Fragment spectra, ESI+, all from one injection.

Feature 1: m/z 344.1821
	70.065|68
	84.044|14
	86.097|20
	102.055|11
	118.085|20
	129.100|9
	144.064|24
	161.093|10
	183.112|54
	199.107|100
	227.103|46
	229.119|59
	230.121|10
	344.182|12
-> Likely formula C15H25N3O6 ([M+H]+, ion C15H26N3O6+). (p = 0.98). RT 0.8 min.
Structure candidates for C15H25N3O6 [M+H]+, most likely first: Pro-Glu-Val, CC(C)C(NC(=O)C(CCC(=O)O)NC(=O)C1CCCN1)C(=O)O (20%); not listed (80%)
Assigned peaks: 70.065 C4H8N+; 84.044 C4H6NO+; 86.097 C5H12N+; 102.055 C4H8NO2+; 118.085 C5H12NO2+; 144.064 C6H10NO3+; 161.093 C6H13N2O3+; 183.112 C9H15N2O2+; 199.107 C9H15N2O3+; 227.103 C10H15N2O4+; 229.119 C10H17N2O4+; 344.182 precursor

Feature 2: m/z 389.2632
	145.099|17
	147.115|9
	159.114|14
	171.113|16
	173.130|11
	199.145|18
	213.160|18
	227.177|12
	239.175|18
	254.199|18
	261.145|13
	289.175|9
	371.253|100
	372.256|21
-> C22H38NaO4+ fits the precursor and fragments; [M+Na]+ of C22H38O4. Structure not assigned. RT 4.6 min.
Assigned peaks: 261.145 C14H22NaO3+; 289.175 C16H26NaO3+; 371.253 C22H36NaO3+ (H2O lost)

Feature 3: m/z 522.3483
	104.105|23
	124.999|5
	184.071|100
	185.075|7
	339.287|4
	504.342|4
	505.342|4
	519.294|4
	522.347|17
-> Composition C26H53NO7P+; not identified further. Likely class: Glycerophospholipids. (p = 1.00). RT 6.7 min.
Assigned peaks: 124.999 C2H6O4P+; 184.071 C5H15NO4P+; 339.287 C21H39O3+; 504.342 C26H51NO6P+ (H2O lost); 522.347 precursor

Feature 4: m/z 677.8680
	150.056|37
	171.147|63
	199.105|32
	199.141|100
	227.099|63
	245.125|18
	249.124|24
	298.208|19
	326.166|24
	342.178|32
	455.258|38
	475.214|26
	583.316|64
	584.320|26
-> Unknown. RT 4.4 min.

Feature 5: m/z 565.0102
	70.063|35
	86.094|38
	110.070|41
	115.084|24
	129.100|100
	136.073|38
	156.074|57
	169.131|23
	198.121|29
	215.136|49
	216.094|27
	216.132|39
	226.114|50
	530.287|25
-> No confident match or formula. RT 3.2 min.

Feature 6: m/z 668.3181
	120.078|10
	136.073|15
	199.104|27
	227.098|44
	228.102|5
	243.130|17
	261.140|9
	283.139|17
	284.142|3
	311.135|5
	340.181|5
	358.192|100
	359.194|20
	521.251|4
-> Unassigned. RT 3.7 min.

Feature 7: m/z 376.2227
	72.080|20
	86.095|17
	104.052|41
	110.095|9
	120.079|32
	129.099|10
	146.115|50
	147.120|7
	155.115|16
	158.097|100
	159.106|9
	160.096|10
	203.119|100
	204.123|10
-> Likely formula C17H33N3O4S ([M+H]+, ion C17H34N3O4S+). Likely class: Carboxylic acids and derivatives. (p = 0.95). RT 3.8 min.
Assigned peaks: 72.080 C4H10N+; 86.095 C5H12N+; 104.052 C4H10NS+; 110.095 C7H12N+; 146.115 C7H16NO2+; 158.097 C11H12N+; 160.096 C7H14NO3+; 203.119 C9H19N2OS+

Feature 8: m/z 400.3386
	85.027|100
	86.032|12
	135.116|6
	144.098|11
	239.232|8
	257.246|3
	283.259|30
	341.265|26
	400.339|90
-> Composition C23H46NO4+; not identified further. (p = 1.00). RT 7.0 min.
Assigned peaks: 85.027 C4H5O2+; 135.116 C10H15+; 283.259 C18H35O2+; 341.265 C20H37O4+ (C3H9N lost); 400.339 precursor

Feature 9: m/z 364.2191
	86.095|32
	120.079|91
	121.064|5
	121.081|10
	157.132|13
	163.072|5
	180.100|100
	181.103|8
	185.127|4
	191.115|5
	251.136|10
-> Likely formula C19H29N3O4 ([M+H]+, ion C19H30N3O4+). (p = 0.99). RT 3.7 min.
Structure candidates for C19H29N3O4 [M+H]+, most likely first: COC(=O)C(Cc1ccccc1)NC(=O)C(C)NC(=O)C(N)CC(C)C (in silico) (14%); COC(=O)C(Cc1ccccc1)NC(=O)C(CC(C)C)NC(=O)C(C)N (in silico) (4%); not listed (82%)
Assigned peaks: 86.095 C5H12N+; 121.064 C8H9O+; 157.132 C8H17N2O+; 163.072 C5H11N2O4+; 180.100 C10H14NO2+; 185.127 C9H17N2O2+; 251.136 C13H19N2O3+

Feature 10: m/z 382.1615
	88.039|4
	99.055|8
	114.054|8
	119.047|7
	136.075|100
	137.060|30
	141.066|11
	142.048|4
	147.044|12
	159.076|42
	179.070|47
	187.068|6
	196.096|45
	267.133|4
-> Likely formula C17H23N3O7 ([M+H]+, ion C17H24N3O7+). Likely class: Polypeptides. (p = 1.00). RT 1.8 min.
Structure candidates for C17H23N3O7 [M+H]+, most likely first: COC(=O)C(Cc1ccc(O)cc1)NC(=O)C(C)NC(=O)C(N)CC(=O)O (in silico) (22%); not listed (78%)
Assigned peaks: 88.039 C3H6NO2+; 99.055 C4H7N2O+; 114.054 C5H8NO2+; 136.075 C8H10NO+; 137.060 C8H9O2+; 141.066 C6H9N2O2+; 147.044 C9H7O2+; 159.076 C6H11N2O3+; 179.070 C10H11O3+; 196.096 C10H14NO3+; 267.133 C13H19N2O4+

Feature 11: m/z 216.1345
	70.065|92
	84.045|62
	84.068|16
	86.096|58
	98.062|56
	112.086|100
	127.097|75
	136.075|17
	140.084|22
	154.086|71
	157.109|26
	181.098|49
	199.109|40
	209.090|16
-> Likely formula C9H17N3O3 ([M+H]+, ion C9H18N3O3+). Likely class: Carboxylic acids and derivatives. (p = 0.73). RT 1.7 min.
Assigned peaks: 70.065 C4H8N+; 84.045 C4H6NO+; 86.096 C5H12N+; 112.086 C5H10N3+; 136.075 C8H10NO+ (CH8N2O2 lost); 154.086 C8H12NO2+ (CH6N2O lost); 181.098 C9H13N2O2+ (H2O + NH3 lost); 199.109 C9H15N2O3+ (NH3 lost)

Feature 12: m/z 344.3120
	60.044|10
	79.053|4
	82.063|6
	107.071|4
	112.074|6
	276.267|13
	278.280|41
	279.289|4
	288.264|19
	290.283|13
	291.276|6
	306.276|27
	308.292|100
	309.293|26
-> Likely formula C20H41NO3 ([M+H]+, ion C20H42NO3+). (p = 0.98). RT 6.1 min.
Assigned peaks: 60.044 C2H6NO+; 79.053 C6H7+; 82.063 C5H8N+; 112.074 C6H10NO+; 276.267 C19H34N+ (CH8O3 lost); 290.283 C20H36N+ (3 H2O lost); 308.292 C20H38NO+ (2 H2O lost)

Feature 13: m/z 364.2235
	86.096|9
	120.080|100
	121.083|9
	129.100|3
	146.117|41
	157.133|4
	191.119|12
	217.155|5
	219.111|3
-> Likely formula C19H29N3O4 ([M+H]+, ion C19H30N3O4+). Likely class: Polypeptides. (p = 0.97). RT 3.9 min.
Structure candidates for C19H29N3O4 [M+H]+, most likely first: COC(=O)C(CC(C)C)NC(=O)C(Cc1ccccc1)NC(=O)C(C)N (in silico) (14%); not listed (86%)
Assigned peaks: 86.096 C5H12N+; 146.117 C7H16NO2+; 191.119 C11H15N2O+; 217.155 C10H21N2O3+

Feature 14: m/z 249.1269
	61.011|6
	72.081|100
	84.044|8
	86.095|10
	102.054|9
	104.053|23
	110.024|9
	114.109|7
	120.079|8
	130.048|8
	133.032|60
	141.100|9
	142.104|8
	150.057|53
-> Likely formula C10H20N2O3S ([M+H]+, ion C10H21N2O3S+). Likely class: Carboxylic acids and derivatives. (p = 0.97). RT 0.6 min.
Assigned peaks: 61.011 C2H5S+; 72.081 C4H10N+; 84.044 C4H6NO+; 86.095 C5H12N+; 102.054 C4H8NO2+; 104.053 C4H10NS+; 110.024 C5H4NO2+; 130.048 C5H8NO3+; 133.032 C5H9O2S+; 150.057 C5H12NO2S+ (C5H9NO lost)

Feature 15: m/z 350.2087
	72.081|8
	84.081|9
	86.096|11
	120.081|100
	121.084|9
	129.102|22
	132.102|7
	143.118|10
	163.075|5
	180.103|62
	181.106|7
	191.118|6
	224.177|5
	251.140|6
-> Likely formula C18H27N3O4 ([M+H]+, ion C18H28N3O4+). (p = 0.95). RT 3.4 min.
Assigned peaks: 72.081 C4H10N+; 84.081 C5H10N+; 86.096 C5H12N+; 132.102 C6H14NO2+; 143.118 C7H15N2O+; 163.075 C10H11O2+; 191.118 C11H15N2O+; 251.140 C13H19N2O3+ (C5H9NO lost)

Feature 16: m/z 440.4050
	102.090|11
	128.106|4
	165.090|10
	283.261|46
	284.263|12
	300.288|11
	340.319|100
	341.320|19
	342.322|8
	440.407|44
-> Likely formula C27H53NO3 ([M+H]+, ion C27H54NO3+). Likely class: Fatty Acyls. (p = 0.96). RT 7.5 min.
Structure candidates for C27H53NO3 [M+H]+, most likely first: CCCCCCCCCCCCCCCC(=O)OCCN1C(C)(C)CC(O)CC1(C)C (in silico) (21%); not listed (79%)
Assigned peaks: 102.090 C5H12NO+; 128.106 C7H14NO+; 165.090 C10H13O2+; 283.261 C18H35O2+; 300.288 C18H38NO2+; 340.319 C21H42NO2+; 440.407 precursor

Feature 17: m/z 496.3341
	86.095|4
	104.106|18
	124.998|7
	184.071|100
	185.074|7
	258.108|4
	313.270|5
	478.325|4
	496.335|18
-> Composition C24H51NO7P+; not identified further. Likely class: Glycerophospholipids. (p = 0.99). RT 6.5 min.
Assigned peaks: 86.095 C5H12N+; 104.106 C5H14NO+; 184.071 C5H15NO4P+; 313.270 C19H37O3+; 496.335 precursor

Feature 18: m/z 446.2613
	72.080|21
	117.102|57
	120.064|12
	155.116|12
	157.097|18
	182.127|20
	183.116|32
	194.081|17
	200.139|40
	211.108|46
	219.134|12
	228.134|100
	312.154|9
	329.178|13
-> Likely formula C19H35N5O7 ([M+H]+, ion C19H36N5O7+). (p = 0.95). RT 0.9 min.
Structure candidates for C19H35N5O7 [M+H]+, most likely first: CC(C)C(N)C(=O)NC(CCC(N)=O)C(=O)NC(C(=O)NC(C(=O)O)C(C)O)C(C)C (in silico) (19%); not listed (81%)
Assigned peaks: 72.080 C4H10N+; 117.102 C5H13N2O+; 157.097 C7H13N2O2+; 182.127 C9H16N3O+; 183.116 C14H15+; 194.081 C10H12NO3+; 200.139 C9H18N3O2+; 211.108 C10H15N2O3+; 219.134 C9H19N2O4+; 228.134 C10H18N3O3+; 312.154 C14H22N3O5+; 329.178 C14H25N4O5+

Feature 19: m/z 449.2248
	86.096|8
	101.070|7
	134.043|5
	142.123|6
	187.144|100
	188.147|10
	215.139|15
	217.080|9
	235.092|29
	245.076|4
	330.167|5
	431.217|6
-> Likely formula C18H32N4O9 ([M+H]+, ion C18H33N4O9+). Likely class: Polypeptides. (p = 0.99). RT 0.7 min.
Structure candidates for C18H32N4O9 [M+H]+, most likely first: CC(C)CC(NC(=O)C(N)C(C)O)C(=O)NC(C(=O)NC(CC(=O)O)C(=O)O)C(C)O (in silico) (11%); CCC(C)C(NC(=O)C(N)C(C)O)C(=O)NC(C(=O)NC(CC(=O)O)C(=O)O)C(C)O (in silico) (7%); not listed (82%)
Assigned peaks: 86.096 C5H12N+; 101.070 C4H9N2O+; 142.123 C8H16NO+; 187.144 C9H19N2O2+; 215.139 C10H19N2O3+; 217.080 C8H13N2O5+; 235.092 C8H15N2O6+; 245.076 C9H13N2O6+; 330.167 C14H24N3O6+

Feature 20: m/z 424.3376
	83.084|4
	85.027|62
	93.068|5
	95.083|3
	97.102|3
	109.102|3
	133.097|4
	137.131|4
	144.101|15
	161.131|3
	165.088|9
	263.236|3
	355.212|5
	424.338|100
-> Lipid CAR 18:2 (C25H46NO4, [M]+); chains and positions are not fixed. (p = 0.90). RT 6.8 min.
Assigned peaks: 83.084 C6H11+; 85.027 C4H5O2+; 95.083 C7H11+; 97.102 C7H13+; 109.102 C8H13+; 137.131 C10H17+; 144.101 C7H14NO2+; 161.131 C12H17+; 263.236 C18H31O+; 424.338 precursor

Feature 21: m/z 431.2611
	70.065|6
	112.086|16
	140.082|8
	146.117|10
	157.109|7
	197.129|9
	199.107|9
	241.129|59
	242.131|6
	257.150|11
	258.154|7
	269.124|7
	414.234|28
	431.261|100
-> Likely formula C18H34N6O6 ([M+H]+, ion C18H35N6O6+). Likely class: Polypeptides. (p = 0.98). RT 1.7 min.
Assigned peaks: 70.065 C4H8N+; 112.086 C5H10N3+; 146.117 C7H16NO2+; 197.129 C10H17N2O2+; 199.107 C9H15N2O3+; 241.129 C10H17N4O3+; 257.150 C12H21N2O4+; 258.154 C10H20N5O3+; 269.124 C11H17N4O4+; 414.234 C18H32N5O6+ (NH3 lost); 431.261 precursor

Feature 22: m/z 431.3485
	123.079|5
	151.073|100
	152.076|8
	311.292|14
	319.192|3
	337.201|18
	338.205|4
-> Composition C28H47O3+; not identified further. (p = 0.92). RT 7.7 min.
Structure candidates for C28H46O3 [M+H]+, most likely first: Cc1c(O)cc2c(c1C)OC(C)(CCCC(C)CCCC(C)CCCC(C)C)CC2=O (7%); CC(=CCC1=C(O)C(C)=C(C)C(=O)C1=O)CCCC(C)CCCC(C)CCCC(C)C (5%); Cc1c(O)cc2c(c1C)OC(C)(CCCC(C)CCCC(C)CCC1OC1(C)C)CC2 (in silico) (3%); Cc1c(O)cc2c(c1C)OC(C)(CCCC(C)CCCC(C)CCCC(C)C=O)CC2 (in silico) (3%); not listed (82%)
Assigned peaks: 123.079 C8H11O+; 151.073 C9H11O2+; 311.292 C20H39O2+

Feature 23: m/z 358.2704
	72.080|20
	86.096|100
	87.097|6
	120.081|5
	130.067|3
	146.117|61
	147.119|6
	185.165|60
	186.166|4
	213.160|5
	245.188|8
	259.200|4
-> Likely formula C18H35N3O4 ([M+H]+, ion C18H36N3O4+). Likely class: Polypeptides. (p = 0.98). RT 3.8 min.
Assigned peaks: 72.080 C4H10N+; 86.096 C5H12N+; 146.117 C7H16NO2+; 185.165 C10H21N2O+; 213.160 C11H21N2O2+; 245.188 C17H25O+

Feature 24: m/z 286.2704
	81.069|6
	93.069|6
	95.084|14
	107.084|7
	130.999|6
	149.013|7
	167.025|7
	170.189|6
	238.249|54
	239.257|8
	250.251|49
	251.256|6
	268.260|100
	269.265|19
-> Likely formula C17H35NO2 ([M+H]+, ion C17H36NO2+). (p = 0.97). RT 5.9 min.
Assigned peaks: 81.069 C6H9+; 93.069 C7H9+; 95.084 C7H11+; 107.084 C8H11+; 170.189 C11H24N+; 250.251 C17H32N+ (2 H2O lost); 268.260 C17H34NO+ (H2O lost)

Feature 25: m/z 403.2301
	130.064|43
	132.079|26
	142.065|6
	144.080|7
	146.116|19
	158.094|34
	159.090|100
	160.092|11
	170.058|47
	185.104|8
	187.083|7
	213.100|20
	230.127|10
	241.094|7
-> Likely formula C21H30N4O4 ([M+H]+, ion C21H31N4O4+). Likely class: Polypeptides. (p = 0.98). RT 4.0 min.
Structure candidates for C21H30N4O4 [M+H]+, most likely first: COC(=O)C(CC(C)C)NC(=O)C(C)NC(=O)C(N)Cc1c[nH]c2ccccc12 (43%); not listed (57%)
Assigned peaks: 130.064 C9H8N+; 132.079 C9H10N+; 142.065 C10H8N+; 144.080 C10H10N+; 159.090 C10H11N2+; 170.058 C11H8NO+; 187.083 C6H11N4O3+; 213.100 C13H13N2O+; 230.127 C13H16N3O+

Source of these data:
Organism: Mus musculus
Instrument: impact
Method: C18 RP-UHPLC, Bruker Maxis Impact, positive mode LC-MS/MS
Tags: GNPS, Metabolomics, mus musculus
